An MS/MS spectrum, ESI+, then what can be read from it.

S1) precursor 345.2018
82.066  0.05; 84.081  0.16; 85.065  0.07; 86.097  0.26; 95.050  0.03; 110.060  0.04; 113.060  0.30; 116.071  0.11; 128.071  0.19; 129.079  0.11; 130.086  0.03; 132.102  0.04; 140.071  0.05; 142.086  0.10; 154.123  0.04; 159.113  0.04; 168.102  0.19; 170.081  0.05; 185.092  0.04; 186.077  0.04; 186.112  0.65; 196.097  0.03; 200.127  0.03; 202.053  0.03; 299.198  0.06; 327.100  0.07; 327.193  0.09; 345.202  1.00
Best ion formula, uncertain: C16H29N2O6+. RT 175 s.
Peak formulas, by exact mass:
- 345.202: C16H29N2O6+ (precursor)
- 327.193: C16H27N2O5+ (H2O lost)
- 299.198: C15H27N2O4+ (CH2O2 lost)
- 196.097: C10H14NO3+
- 186.112: C9H16NO3+
- 186.077: C8H12NO4+
- 185.092: C8H13N2O3+
- 170.081: C8H12NO3+
- 168.102: C9H14NO2+
- 159.113: C7H15N2O2+
- 154.123: C9H16NO+
- 142.086: C7H12NO2+
- 140.071: C7H10NO2+
- 132.102: C6H14NO2+
- 130.086: C6H12NO2+
- 128.071: C6H10NO2+
- 116.071: C5H10NO2+
- 113.060: C6H9O2+
- 110.060: C6H8NO+
- 95.050: C6H7O+
- 86.097: C5H12N+
- 85.065: C5H9O+
- 84.081: C5H10N+
- 82.066: C5H8N+

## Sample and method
Organism or sample type: Mus musculus
MS platform: Q Exactive
Preparation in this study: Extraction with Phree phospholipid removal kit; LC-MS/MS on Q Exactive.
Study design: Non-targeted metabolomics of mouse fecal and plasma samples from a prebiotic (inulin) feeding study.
Run details: extract: Phree phospholipid removal kit; material: feces; treatment: inulin prebiotic
Study: Plasma and Fecal Samples
Accession: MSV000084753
